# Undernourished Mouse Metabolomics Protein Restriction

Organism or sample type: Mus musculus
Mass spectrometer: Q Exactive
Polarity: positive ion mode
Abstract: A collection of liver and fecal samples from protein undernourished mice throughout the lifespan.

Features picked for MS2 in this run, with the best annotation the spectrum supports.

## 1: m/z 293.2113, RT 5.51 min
ABUNDANT (30-100%):
293.2107 [C18H29O3+ precursor] / 95.0491 [C6H7O+] / 275.2001 [C18H27O2+ loss of H2O] / 81.0698 [C6H9+] / 79.0542 [C6H7+] / 151.1117 [C10H15O+] / 55.0545 [C4H7+]
LESS ABUNDANT (10-30%):
67.0543 [C5H7+] / 91.0542 [C7H7+] / 93.0698 [C7H9+]
Call: Composition C18H29O3+; not identified further. Likely class: Fatty Acyls.

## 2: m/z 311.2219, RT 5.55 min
ABUNDANT (30-100%):
293.2108 [C18H29O3+ loss of H2O] / 275.2001 [C18H27O2+ loss of 2 H2O] / 67.0543 [C5H7+] / 81.0698 [C6H9+] / 95.0854 [C7H11+] / 55.0545 [C4H7+] / 107.0856 [C8H11+] / 79.0541 [C6H7+] / 83.0855 [C6H11+] / 93.0697 [C7H9+]
Call: Composition C18H31O4+; not identified further.

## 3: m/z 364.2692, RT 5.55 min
ABUNDANT (30-100%):
293.2107 [C18H29O3+ loss of H9NO3] / 67.0543 [C5H7+] / 81.0698 [C6H9+] / 95.0854 [C7H11+] / 55.0545 [C4H7+] / 109.1010 [C8H13+]
LESS ABUNDANT (10-30%):
93.0699 [C7H9+] / 139.1116 [C9H15O+] / 173.1175 [C9H17O3+] / 83.0855 [C6H11+]
Call: Ion C18H38NO6+, likely [M+NH4]+ of C18H34O6; structure open. Likely class: Fatty Acyls.

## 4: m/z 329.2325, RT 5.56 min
ABUNDANT (30-100%):
293.2107 [C18H29O3+ loss of 2 H2O] / 67.0543 [C5H7+] / 81.0699 [C6H9+] / 95.0856 [C7H11+] / 275.2006 [C18H27O2+ loss of 3 H2O] / 93.0699 [C7H9+] / 109.1009 [C8H13+] / 107.0854 [C8H11+] / 265.2166 / 83.0855 [C6H11+]
Call: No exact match. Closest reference: FA 18:2;O ([M+H]+ 297.2424), shifted by +31.9898 (+O2). That gives C18H32O5 ([M+H]+). Suggests two more oxygens. The scaffold is a hypothesis.

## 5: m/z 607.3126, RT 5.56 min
ABUNDANT (30-100%):
166.0862 [C9H12NO2+] / 148.0756 [C9H10NO+] / 291.1699 [C16H23N2O3+]
LOW ABUNDANCE (0-10%):
106.0653 [C7H8N+] / 273.1592
Call: Composition C33H43N4O7+; not identified further. Likely class: Tetrapyrroles and derivatives.

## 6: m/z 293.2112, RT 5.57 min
ABUNDANT (30-100%):
293.2105 [C18H29O3+ precursor] / 95.0491 [C6H7O+] / 275.2003 [C18H27O2+ loss of H2O] / 81.0699 [C6H9+]
LESS ABUNDANT (10-30%):
151.1118 [C10H15O+] / 67.0542 [C5H7+] / 55.0545 [C4H7+] / 79.0542 [C6H7+] / 93.0699 [C7H9+] / 95.0856 [C7H11+]
Call: Composition C18H29O3+; not identified further. Likely class: Fatty Acyls.

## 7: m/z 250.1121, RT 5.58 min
ABUNDANT (30-100%):
182.0494 [C6H8N5S+ loss of C5H8] / 250.1118 [C11H16N5S+ precursor]
LESS ABUNDANT (10-30%):
69.0699 [C5H9+] / 134.0460 [C5H4N5+] / 194.0498 [C7H8N5S+ loss of C4H8]
LOW ABUNDANCE (0-10%):
165.0229 [C6H5N4S+ loss of C5H11N] / 152.0564 / 140.0277
Call: Composition C11H16N5S+; not identified further. Likely class: Imidazopyrimidines.

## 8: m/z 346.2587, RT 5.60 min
ABUNDANT (30-100%):
275.1998 [C18H27O2+ loss of H9NO3] / 293.2105 [C18H29O3+ loss of 2 H2O + NH3] / 81.0698 [C6H9+] / 67.0542 [C5H7+] / 107.0854 [C8H11+] / 95.0856 [C7H11+] / 93.0700 [C7H9+] / 91.0541 [C7H7+] / 55.0545 [C4H7+] / 79.0541 [C6H7+]
Call: Ion C18H36NO5+, likely [M+NH4]+ of C18H32O5; structure open.
